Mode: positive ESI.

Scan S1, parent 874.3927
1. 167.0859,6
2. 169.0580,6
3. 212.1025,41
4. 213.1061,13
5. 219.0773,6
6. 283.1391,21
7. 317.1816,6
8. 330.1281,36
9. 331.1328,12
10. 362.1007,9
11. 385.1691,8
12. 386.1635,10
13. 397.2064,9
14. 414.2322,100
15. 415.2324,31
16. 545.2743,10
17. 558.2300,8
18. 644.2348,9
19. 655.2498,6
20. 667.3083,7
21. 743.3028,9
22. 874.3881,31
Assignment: Ion C36H60N9O14S+, likely [M+H]+ of C36H59N9O14S; structure open. Elutes at 4.0 min.

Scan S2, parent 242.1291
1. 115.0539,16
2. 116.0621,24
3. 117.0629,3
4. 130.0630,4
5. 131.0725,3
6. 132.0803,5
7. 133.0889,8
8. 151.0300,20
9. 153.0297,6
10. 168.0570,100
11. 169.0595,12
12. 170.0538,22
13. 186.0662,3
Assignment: threo-Dihydrobupropion, CC(NC(C)(C)C)C(O)c1cccc(Cl)c1; C13H20ClNO, [M+H]+. No standard was run. Elutes at 4.2 min.
Peak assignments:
  168.0570 = C9H11ClN+ (loss of C4H10O)
  132.0803 = C9H10N+
  116.0621 = C9H8+•
  115.0539 = C9H7+
Candidates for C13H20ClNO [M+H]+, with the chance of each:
  threo-Dihydrobupropion, CC(NC(C)(C)C)C(O)c1cccc(Cl)c1: 0.92
  none of these: 0.08

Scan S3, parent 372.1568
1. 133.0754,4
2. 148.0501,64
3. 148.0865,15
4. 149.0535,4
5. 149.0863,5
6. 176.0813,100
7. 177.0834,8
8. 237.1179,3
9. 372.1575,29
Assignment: Neutral formula C19H22ClN5O ([M+H]+); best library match Trazodone, SMILES O=c1n(CCCN2CCN(c3cccc(Cl)c3)CC2)nc2ccccn12. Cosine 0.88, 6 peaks. Elutes at 4.6 min.
Peak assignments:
  372.1575 = precursor
  176.0813 = C9H10N3O+ (piece *CCCn1nc2ccccn2c1=O)
  148.0865 = C8H10N3+
  148.0501 = C7H6N3O+ (piece *Cn1nc2ccccn2c1=O)
  133.0754 = C8H9N2+

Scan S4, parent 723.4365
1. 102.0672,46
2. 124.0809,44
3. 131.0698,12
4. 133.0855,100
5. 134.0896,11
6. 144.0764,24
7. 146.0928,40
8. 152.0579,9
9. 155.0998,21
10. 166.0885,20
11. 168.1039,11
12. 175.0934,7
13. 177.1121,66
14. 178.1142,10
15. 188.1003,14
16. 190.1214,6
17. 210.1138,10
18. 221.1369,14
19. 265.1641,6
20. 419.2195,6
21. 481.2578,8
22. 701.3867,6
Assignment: [M+H]+ of C32H66O17: HO-PEG16-OH, OCCOCCOCCOCCOCCOCCOCCOCCOCCOCCOCCOCCOCCOCCOCCOCCO, or an isomer much like it. Elutes at 6.4 min.
Peak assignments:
  265.1641 = C12H25O6+
  221.1369 = C10H21O5+
  177.1121 = C8H17O4+
  133.0855 = C6H13O3+
  131.0698 = C6H11O3+
Candidates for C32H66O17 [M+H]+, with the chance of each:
  HO-PEG16-OH, OCCOCCOCCOCCOCCOCCOCCOCCOCCOCCOCCOCCOCCOCCOCCOCCO: 0.44
  none of these: 0.56

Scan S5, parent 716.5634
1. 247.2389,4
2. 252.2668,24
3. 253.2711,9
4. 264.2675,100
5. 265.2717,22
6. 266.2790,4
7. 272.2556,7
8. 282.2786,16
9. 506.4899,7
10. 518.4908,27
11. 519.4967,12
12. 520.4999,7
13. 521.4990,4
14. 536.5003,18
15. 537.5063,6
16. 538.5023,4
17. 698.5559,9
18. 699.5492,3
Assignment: [M+H]+ of HexCer 34:1;O3, C40H77NO9. Elutes at 12.7 min.
Peak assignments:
  698.5559 = C40H76NO8+ (loss of H2O)
  536.5003 = C34H66NO3+
  518.4908 = C34H64NO2+
  506.4899 = C33H64NO2+
  282.2786 = C18H36NO+
  264.2675 = C18H34N+

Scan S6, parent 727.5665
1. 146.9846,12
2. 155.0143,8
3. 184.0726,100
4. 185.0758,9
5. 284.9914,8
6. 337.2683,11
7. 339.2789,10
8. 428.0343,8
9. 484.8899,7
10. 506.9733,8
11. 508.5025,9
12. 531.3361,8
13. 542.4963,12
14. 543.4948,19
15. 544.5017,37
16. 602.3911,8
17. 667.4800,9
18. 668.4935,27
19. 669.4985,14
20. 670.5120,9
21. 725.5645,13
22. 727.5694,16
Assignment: The ion is C39H81N2NaO6P+. Another ion of the same compound would help confirm this. Elutes at 12.8 min.
Peak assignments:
  670.5120 = C36H74NNaO6P+ (loss of C3H7N)
  669.4985 = C35H71N2NaO6P+ (loss of C4H10)
  542.4963 = C36H64NO2+
  146.9846 = C4H4O4P+

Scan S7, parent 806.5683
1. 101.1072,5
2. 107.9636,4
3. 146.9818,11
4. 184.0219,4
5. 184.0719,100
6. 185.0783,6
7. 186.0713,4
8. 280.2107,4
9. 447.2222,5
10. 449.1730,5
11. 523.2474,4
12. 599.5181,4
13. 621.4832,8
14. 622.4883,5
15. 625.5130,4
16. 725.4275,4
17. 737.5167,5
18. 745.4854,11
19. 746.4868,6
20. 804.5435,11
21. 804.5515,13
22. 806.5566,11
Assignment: The ion is C46H81NO8P+. Likely class: Glycerophospholipids. Elutes at 13.0 min.
Peak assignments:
  737.5167 = C42H74O8P+ (loss of C4H7N)
  621.4832 = C34H70O7P+
  523.2474 = C27H40O8P+
  280.2107 = C13H30NO5+
  184.0719 = C9H12O4+•

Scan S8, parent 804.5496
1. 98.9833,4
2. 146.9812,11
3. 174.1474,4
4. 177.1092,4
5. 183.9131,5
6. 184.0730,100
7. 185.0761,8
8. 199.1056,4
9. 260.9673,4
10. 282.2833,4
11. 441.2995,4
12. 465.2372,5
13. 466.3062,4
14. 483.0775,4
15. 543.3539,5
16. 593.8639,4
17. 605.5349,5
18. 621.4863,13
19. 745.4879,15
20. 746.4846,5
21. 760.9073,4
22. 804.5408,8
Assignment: Ion C46H79NO8P+, likely [M+H]+ of C46H78NO8P; structure open. Likely class: Glycerophospholipids. Elutes at 13.1 min.
Peak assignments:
  184.0730 = C5H15NO4P+

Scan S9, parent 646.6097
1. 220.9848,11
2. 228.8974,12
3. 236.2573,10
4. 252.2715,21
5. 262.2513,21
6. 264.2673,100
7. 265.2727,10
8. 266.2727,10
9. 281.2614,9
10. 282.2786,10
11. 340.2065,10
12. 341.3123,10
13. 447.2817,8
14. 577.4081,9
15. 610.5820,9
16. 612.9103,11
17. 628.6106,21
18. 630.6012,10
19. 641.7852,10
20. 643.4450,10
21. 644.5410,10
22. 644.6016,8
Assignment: Head-group and chain ions give ceramide: Cer 18:1;O2/24:2, C42H79NO3, [M+H]+. Elutes at 14.6 min.
Peak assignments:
  282.2786 = C18H36NO+
  264.2673 = C18H34N+
  262.2513 = C18H32N+

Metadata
Source: Homo sapiens
Instrument: maXis
Preparation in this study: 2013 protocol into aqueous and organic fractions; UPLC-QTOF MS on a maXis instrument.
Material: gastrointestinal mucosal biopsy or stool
Method: aqueous extract, maXis
Title: Human dataset
Repository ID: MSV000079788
